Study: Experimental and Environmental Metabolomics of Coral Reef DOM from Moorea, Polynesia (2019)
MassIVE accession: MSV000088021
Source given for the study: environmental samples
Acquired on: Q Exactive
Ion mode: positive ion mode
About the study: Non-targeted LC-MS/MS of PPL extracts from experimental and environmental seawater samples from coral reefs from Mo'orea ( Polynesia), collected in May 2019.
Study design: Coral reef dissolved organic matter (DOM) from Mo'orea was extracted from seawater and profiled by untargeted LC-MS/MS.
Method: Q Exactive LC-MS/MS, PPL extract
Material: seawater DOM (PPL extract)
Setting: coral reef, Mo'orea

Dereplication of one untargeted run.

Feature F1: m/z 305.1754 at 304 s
{"mzs": [305.1751,287.1644,245.1539,259.1696,159.1170,119.0856,269.1537,157.1014,107.0856,227.1432,171.1172,185.1326,185.0964,133.1014,145.1011,241.1586,95.0855,109.0650,287.1286,199.1483,161.0965,173.1324,203.1072,245.1174,227.1073,93.0699,81.0701,143.0859], "intensities": [999,644,266,246,218,217,217,210,209,200,194,193,181,181,179,177,173,173,170,169,165,162,159,158,157,152,151,147], "ion": ["C18H25O4+ precursor","C18H23O3+ loss of H2O","C16H21O2+ loss of C2H4O2","C17H23O2+ loss of CH2O2","C12H15+","C9H11+","C18H21O2+ loss of 2 H2O","C12H13+","C8H11+","C16H19O+ loss of C2H6O3","C13H15+","C14H17+","C13H13O+","C10H13+","C11H13+","C17H21O+ loss of CH2O2 + H2O","C7H11+","C7H9O+","","","C11H13O+","","C13H15O2+","C15H17O3+ loss of C3H8O","C15H15O2+ loss of C3H10O2","C7H9+","C6H9+","C11H11+"]}
-> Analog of parthenolide (C=C1C(=O)OC2C1CCC(C)=CCCC1(C)OC21); mass difference +56.0262, +C3H4O. Ion C18H25O4+, neutral C18H24O4. The link is tentative.

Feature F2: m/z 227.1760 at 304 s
{"mzs": [100.1121,227.1755,209.1653,83.0857], "intensities": [999,463,288,48], "ion": ["C6H14N+","C12H23N2O2+ precursor","C12H21N2O+ loss of H2O","C6H11+"]}
-> Composition C12H23N2O2+; not identified further. Confidence 1.00.

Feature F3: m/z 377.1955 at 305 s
{"mzs": [377.1958,81.0701,359.1853,341.1747,133.1013,313.1800,145.1012,107.0855,331.1904,119.0855,95.0856,95.0491,299.1641,175.1119,135.0804,159.1169,121.1012,105.0699,93.0699,109.0647,171.1169,161.0960,197.1326,131.0856,271.1693,157.1015,147.1167,281.1535], "intensities": [999,539,479,348,329,317,285,284,283,281,279,259,242,239,239,224,223,220,219,216,215,215,213,212,212,210,200,200], "ion": ["C21H29O6+ precursor","C6H9+","C21H27O5+ loss of H2O","C21H25O4+ loss of 2 H2O","C10H13+","C20H25O3+ loss of CH2O2 + H2O","C11H13+","C8H11+","C20H27O4+ loss of CH2O2","C9H11+","C7H11+","C6H7O+","C19H23O3+ loss of C2H6O3","C12H15O+","C9H11O+","C12H15+","C9H13+","C8H9+","C7H9+","C7H9O+","C13H15+","C11H13O+","C15H17+","C10H11+","C18H23O2+","C12H13+","C11H15+","C19H21O2+ loss of C2H8O4"]}
-> Composition C21H29O6+; not identified further. Confidence 1.00.

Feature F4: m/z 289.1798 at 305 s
{"mzs": [289.1801,271.1697,243.1379,271.1335,187.1117,135.0805,229.1584,133.1013,107.0855,109.0649,119.0856,229.1224,173.0960,95.0855,145.1012,93.0700,171.1167,157.1012,243.1748,109.1014,185.1329,121.1014,183.1167,201.1275,105.0699,169.1016,159.1169,211.1127], "intensities": [999,589,382,340,312,305,302,295,285,279,262,262,242,232,231,219,218,213,208,203,203,194,194,193,188,183,182,182], "ion": ["C18H25O3+ precursor","C18H23O2+ loss of H2O","C16H19O2+ loss of C2H6O","","C13H15O+","C9H11O+","C16H21O+ loss of C2H4O2","C10H13+","C8H11+","C7H9O+","C9H11+","C15H17O2+ loss of C3H8O","C12H13O+","C7H11+","C11H13+","C7H9+","C13H15+","C12H13+","C17H23O+ loss of CH2O2","C8H13+","C14H17+","C9H13+","C14H15+","C14H17O+ loss of C4H8O2","C8H9+","C13H13+","C12H15+","C15H15O+ loss of C3H10O2"]}
-> Composition C18H25O3+; not identified further. Confidence 1.00.

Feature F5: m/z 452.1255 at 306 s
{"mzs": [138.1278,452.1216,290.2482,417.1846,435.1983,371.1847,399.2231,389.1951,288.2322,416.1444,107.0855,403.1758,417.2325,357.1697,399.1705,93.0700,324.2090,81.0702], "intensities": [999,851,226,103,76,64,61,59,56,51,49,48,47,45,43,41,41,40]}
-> Not annotated.

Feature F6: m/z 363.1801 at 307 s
{"mzs": [363.1796,345.1698,299.1645,317.1753,107.0856,171.1169,327.1591,157.1013,159.1172,285.1490,95.0856,345.2072,135.0804,271.1694,133.1013,119.0857,121.1012,81.0701,109.0648,243.1374,93.0700,257.1537,173.1326,105.0700,149.0961,327.1963,161.0965,145.1014], "intensities": [999,594,397,320,316,312,310,307,302,300,294,291,281,280,272,267,254,249,245,243,239,238,234,232,231,230,225,225], "ion": ["C20H27O6+ precursor","C20H25O5+ loss of H2O","C19H23O3+ loss of CH2O2 + H2O","C19H25O4+ loss of CH2O2","C8H11+","C13H15+","C20H23O4+ loss of 2 H2O","C12H13+","C12H15+","C18H21O3+ loss of C2H6O3","C7H11+","","C9H11O+","C18H23O2+ loss of C2H4O4","C10H13+","C9H11+","C9H13+","C6H9+","C7H9O+","C16H19O2+","C7H9+","C17H21O2+","C13H17+","C8H9+","C10H13O+","","C11H13O+","C11H13+"]}
-> Composition C20H27O6+; not identified further. Confidence 1.00.

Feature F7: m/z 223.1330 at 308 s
{"mzs": [159.1170,177.1274,83.0493,223.1333,107.0856,121.1012,85.0649,163.1118,119.0856,205.1223,149.0234,93.0700,99.0441,95.0492,135.1169,135.0805,105.0699,123.0805,95.0855,145.1013,165.0913,149.0962,163.0755,81.0701,109.0648,139.0754,133.1012,97.0648], "intensities": [999,990,782,763,708,586,559,544,515,460,432,411,374,373,355,355,341,317,312,304,291,267,265,247,245,244,238,238], "ion": ["C12H15+ loss of CH2O2 + H2O","C12H17O+ loss of CH2O2","C5H7O+","C13H19O3+ precursor","C8H11+","C9H13+","C5H9O+","C11H15O+ loss of C2H4O2","C9H11+","C13H17O2+ loss of H2O","","C7H9+","C5H7O2+","C6H7O+","C10H15+ loss of C3H4O3","C9H11O+ loss of C4H8O2","C8H9+","C8H11O+","C7H11+","C11H13+ loss of C2H6O3","C10H13O2+ loss of C3H6O","C10H13O+ loss of C3H6O2","C10H11O2+ loss of C3H8O","C6H9+","C7H9O+","C8H11O2+ loss of C5H8O","C10H13+ loss of C3H6O3","C6H9O+"]}
-> Ion C13H19O3+, likely [M+H]+ of C13H18O3; structure open. Confidence 0.85.

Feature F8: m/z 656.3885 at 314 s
{"mzs": [99.0441,89.0598,133.0860,99.0805,401.2173,81.0701], "intensities": [999,237,177,53,42,41], "ion": ["C5H7O2+","C4H9O2+","C6H13O3+","C6H11O+","","C6H9+"]}
-> Ion C30H58NO14+, likely [M+NH4]+ of C30H54O14; structure open. Likely class: Carboxylic acids and derivatives. Confidence 0.99.

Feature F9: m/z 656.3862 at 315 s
{"mzs": [99.0441,89.0598,133.0860,357.1912,99.0805,177.1122,87.0442], "intensities": [999,253,165,61,46,42,41], "ion": ["C5H7O2+","C4H9O2+","C6H13O3+","C18H29O7+","C6H11O+","C8H17O4+","C4H7O2+"]}
-> Ion C30H58NO14+, likely [M+NH4]+ of C30H54O14; structure open. Likely class: Carboxylic acids and derivatives. Confidence 0.99.

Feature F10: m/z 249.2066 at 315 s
{"mzs": [117.0910,115.1118,231.1380,173.1537,156.1102,95.0492,149.0599,95.0856,189.1275,203.1433,101.0962,189.0912,155.1067,107.0856,119.0855,93.0700,81.0702,145.1010,217.0863,133.1012,109.1012,99.0805,175.1120,137.0963,213.1284,105.0698,185.1325,161.0966], "intensities": [999,434,269,218,204,182,180,147,146,145,136,131,130,126,122,108,102,98,93,90,87,85,83,82,82,81,78,77], "ion": ["C6H13O2+","C7H15O+","","C10H21O2+ loss of C3H8O2","","C6H7O+","","C7H11+","","","C6H13O+","","","C8H11+","C9H11+","C7H9+","C6H9+","","","C10H13+","C8H13+","C6H11O+","","","","C8H9+","",""]}
-> Ion C13H29O4+, likely [M+H]+ of C13H28O4; structure open. Confidence 0.90.

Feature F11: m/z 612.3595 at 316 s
{"mzs": [99.0441,89.0598,133.0860,99.0805,81.0701,357.1912,313.1648], "intensities": [999,223,173,54,46,45,43], "ion": ["C5H7O2+","C4H9O2+","C6H13O3+","C6H11O+","C6H9+","","C16H25O6+"]}
-> Ion C28H54NO13+, likely [M+NH4]+ of C28H50O13; structure open. Likely class: Carboxylic acids and derivatives. Confidence 0.99.

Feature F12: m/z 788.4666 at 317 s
{"mzs": [99.0441,89.0598,133.0860,143.0704], "intensities": [999,182,132,44], "ion": ["C5H7O2+","C4H9O2+","C6H13O3+","C7H11O3+"]}
-> Ion C36H70NO17+, likely [M+NH4]+ of C36H66O17; structure open. Confidence 0.95.

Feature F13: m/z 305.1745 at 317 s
{"mzs": [305.1749,287.1645,259.1695,245.1535,145.1012,107.0855,287.2004,133.1012,95.0855,171.1168,157.1013,269.1536,119.0855,159.1169,227.1432,109.0648,93.0700,185.1325,185.0961,121.1012,161.0961,123.0803,105.0698,187.1119,201.1275,173.1327,213.1274,109.1013], "intensities": [999,665,317,299,286,282,273,271,267,252,252,249,248,245,241,240,227,222,214,212,209,204,200,197,195,194,192,191], "ion": ["C18H25O4+ precursor","C18H23O3+ loss of H2O","C17H23O2+ loss of CH2O2","C16H21O2+ loss of C2H4O2","C11H13+","C8H11+","","C10H13+","C7H11+","C13H15+","C12H13+","C18H21O2+ loss of 2 H2O","C9H11+","C12H15+","C16H19O+ loss of C2H6O3","C7H9O+","C7H9+","C14H17+","C13H13O+","C9H13+","C11H13O+","C8H11O+","C8H9+","C13H15O+","C14H17O+","C13H17+","C15H17O+ loss of C3H8O3","C8H13+"]}
-> Composition C18H25O4+; not identified further. Confidence 0.98.

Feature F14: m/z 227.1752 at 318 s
{"mzs": [100.1121,106.0651,227.1759,209.1653,83.0856], "intensities": [999,844,417,286,43], "ion": ["C6H14N+","C7H8N+","C12H23N2O2+ precursor","C12H21N2O+ loss of H2O","C6H11+"]}
-> Tentative composition C12H23N2O2+. Confidence 0.87.

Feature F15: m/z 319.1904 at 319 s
{"mzs": [319.1907,301.1800,145.1012,163.1118,283.1698,181.1223,145.0415,121.1012,93.0699,175.1118,95.0855,107.0856,273.1848,81.0700,119.0857,171.1170,157.1012,139.0753,121.0648,133.1013,109.1013,109.0649,105.0700,301.1448,161.0962,159.1168,123.0806,227.1432], "intensities": [999,870,505,489,332,242,218,202,201,165,158,147,145,134,132,131,131,127,122,121,110,107,106,103,103,102,102,98], "ion": ["C19H27O4+ precursor","C19H25O3+ loss of H2O","C11H13+","C11H15O+","C19H23O2+ loss of 2 H2O","","","C9H13+","C7H9+","C12H15O+","C7H11+","C8H11+","C18H25O2+ loss of CH2O2","C6H9+","C9H11+","C13H15+","C12H13+","","C8H9O+","C10H13+","C8H13+","C7H9O+","C8H9+","","C11H13O+","C12H15+","C8H11O+","C16H19O+ loss of C3H8O3"]}
-> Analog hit: parthenolide | C=C1C(=O)OC2C1CCC(C)=CCCC1(C)OC21 | [M+H]+ | delta +70.0419 | +C4H6O. Formula C19H26O4, [M+H]+. The formula is firmer than the structure.

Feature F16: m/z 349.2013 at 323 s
{"mzs": [349.2013,331.1909,107.0855,313.1802,285.1850,95.0856,93.0700,121.1012,109.0649,271.1693,133.1012,109.1011,119.0856,123.0805,135.0804,81.0700,145.1012,159.1169,171.1169,95.0492,149.0961,105.0699,303.1956,173.0964,161.0962,257.1544,229.1227,111.0805], "intensities": [999,843,459,440,436,429,375,371,364,355,354,352,348,340,331,328,320,309,305,295,292,282,278,270,269,262,259,250], "ion": ["C20H29O5+ precursor","C20H27O4+ loss of H2O","C8H11+","C20H25O3+ loss of 2 H2O","C19H25O2+ loss of CH2O2 + H2O","C7H11+","C7H9+","C9H13+","C7H9O+","C18H23O2+ loss of C2H6O3","C10H13+","C8H13+","C9H11+","C8H11O+","C9H11O+","C6H9+","C11H13+","C12H15+","C13H15+","C6H7O+","C10H13O+","C8H9+","C19H27O3+ loss of CH2O2","C12H13O+","C11H13O+","C17H21O2+ loss of C3H8O3","C15H17O2+","C7H11O+"]}
-> Composition C20H29O5+; not identified further. Confidence 1.00.

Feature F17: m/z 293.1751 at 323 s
{"mzs": [275.1644,293.1750,119.0856,159.1169,173.1325,95.0856,107.0855,247.1696,85.0650,109.1012,133.1011,275.2005,233.1534,81.0700,121.1012,147.1169,145.1013,93.0700,149.0962,215.1434,257.1538,109.0648,105.0699,123.0806,219.1376,135.0804,131.0856,173.0964], "intensities": [999,953,531,530,529,529,518,513,510,509,492,447,434,424,419,419,412,382,382,376,369,362,359,359,359,350,348,339], "ion": ["C17H23O3+ loss of H2O","C17H25O4+ precursor","C9H11+","C12H15+","","C7H11+","C8H11+","C16H23O2+ loss of CH2O2","","C8H13+","C10H13+","","C15H21O2+ loss of C2H4O2","C6H9+","C9H13+","C11H15+","C11H13+","C7H9+","C10H13O+","C15H19O+ loss of C2H6O3","C17H21O2+ loss of 2 H2O","C7H9O+","C8H9+","C8H11O+","C14H19O2+ loss of C3H6O2","C9H11O+","C10H11+","C12H13O+"]}
-> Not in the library, but it fragments like parthenolide (C=C1C(=O)OC2C1CCC(C)=CCCC1(C)OC21) offset by +44.0262 = +C2H4O. Likely C17H24O4, observed as [M+H]+. The scaffold is a hypothesis.

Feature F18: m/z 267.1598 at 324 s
{"mzs": [165.1275,249.1483,267.1587,103.0390,193.0859,235.1327,207.1379,147.1170,95.0492,109.0648,189.1276,249.1846,107.0855,119.0856,121.1012,133.1013,95.0856,175.1117,161.1325,221.1537,123.0804,81.0700,231.1381,109.1012,93.0700,105.0699,217.1228,203.1432], "intensities": [999,661,652,318,282,223,190,185,155,154,150,148,145,141,139,139,132,121,111,107,105,104,100,95,89,89,87,85], "ion": ["C11H17O+","C15H21O3+ loss of H2O","C15H23O4+ precursor","C4H7O3+","C11H13O3+ loss of C4H10O","C14H19O3+ loss of CH4O","C13H19O2+ loss of C2H4O2","C11H15+","C6H7O+","C7H9O+","C13H17O+ loss of C2H6O3","","C8H11+","C9H11+","C9H13+","C10H13+","C7H11+","C12H15O+ loss of C3H8O3","C12H17+","C14H21O2+ loss of CH2O2","C8H11O+","C6H9+","C15H19O2+ loss of 2 H2O","C8H13+","C7H9+","C8H9+","C14H17O2+ loss of CH6O2","C14H19O+ loss of CH2O2 + H2O"]}
-> Composition C15H23O4+; not identified further. Confidence 1.00.

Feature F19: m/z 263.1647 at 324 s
{"mzs": [95.0856,177.1638,81.0701,121.1012,227.1465,107.0856,109.1013,93.0700,263.1642,117.0369,77.0058,137.1325,135.1168,143.0623,103.0213,79.0544,123.1169,157.0780,119.0527,245.1537,83.0857,129.0465,119.0855,163.1118,133.1012,99.0441,97.1012,221.1535], "intensities": [999,770,753,657,650,516,398,387,380,356,320,305,286,248,211,186,173,152,151,134,124,116,97,86,85,83,81,81], "ion": ["C7H11+","C13H21+ loss of C3H2O3","C6H9+","C9H13+","","C8H11+","C8H13+","C7H9+","C16H23O3+ precursor","","","C10H17+","C10H15+","","","C6H7+","C9H15+","","","C16H21O2+ loss of H2O","C6H11+","","C9H11+","C11H15O+","C10H13+","C5H7O2+","C7H13+","C14H21O2+ loss of C2H2O"]}
-> Composition C16H23O3+; not identified further. Confidence 0.99.

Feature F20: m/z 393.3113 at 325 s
{"mzs": [393.3115,375.3009,266.2480,231.2109,95.0856,81.0701,249.2213,109.1012,357.2900,121.1012,107.0856,149.1326,93.0699,147.1169,161.1326,135.1168,119.0857], "intensities": [999,699,573,69,54,53,51,50,46,38,37,36,34,33,30,29,29], "ion": ["C23H41N2O3+ precursor","C23H39N2O2+ loss of H2O","C17H32NO+","C17H27+","C7H11+","C6H9+","C17H29O+","C8H13+","C23H37N2O+ loss of 2 H2O","C9H13+","C8H11+","C11H17+","C7H9+","C11H15+","C12H17+","C10H15+","C9H11+"]}
-> Composition C23H41N2O3+; not identified further. Confidence 0.97.

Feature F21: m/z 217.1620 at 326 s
{"mzs": [217.1619,77.0058,199.1117,97.1012,91.0213,111.1169,105.0369,83.0857,85.1013,175.1118,157.1014,171.1169,99.0805,159.1170,109.1013,119.0526,107.0855,95.0855,199.1484,147.0818,185.1173,143.0857,189.1274,133.0682,133.1011,161.0598,119.0855,87.0263], "intensities": [999,257,223,219,217,135,133,124,97,89,84,63,54,42,38,37,37,33,32,31,30,27,26,26,26,26,25,25], "ion": ["C12H25OS+ precursor","C2H5OS+","","C7H13+","C3H7OS+","C8H15+","C4H9OS+","C6H11+","C6H13+","","","","C6H11O+","","C8H13+","C5H11OS+ loss of C7H14","C8H11+","C7H11+","","","","","","C6H13OS+ loss of C6H12","","","","C4H7S+"]}
-> Ion C12H25OS+, likely [M+H]+ of C12H24OS; structure open. Confidence 0.91.

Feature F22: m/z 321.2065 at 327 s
{"mzs": [303.1954,321.2057,171.1380,95.0856,107.0855,285.1849,121.1012,159.1168,303.1592,119.0855,109.1012,81.0701,261.1851,127.0754,257.1901,123.0805,93.0699,109.0649,133.1012,145.1011,135.0805,147.1170,243.1380,304.1629,105.0699,275.1645,201.1275,149.0963], "intensities": [999,885,883,737,683,634,592,552,545,504,502,497,496,484,472,472,470,465,453,438,429,427,409,397,386,372,372,366], "ion": ["C19H27O3+ loss of H2O","C19H29O4+ precursor","C10H19O2+","C7H11+","C8H11+","C19H25O2+ loss of 2 H2O","C9H13+","C12H15+","","C9H11+","C8H13+","C6H9+","C17H25O2+ loss of C2H4O2","C7H11O2+","C18H25O+ loss of CH2O2 + H2O","C8H11O+","C7H9+","C7H9O+","C10H13+","C11H13+","C9H11O+","C11H15+","C16H19O2+ loss of C3H10O2","","C8H9+","C17H23O3+ loss of C2H6O","C14H17O+","C10H13O+"]}
-> Composition C19H29O4+; not identified further. Confidence 1.00.
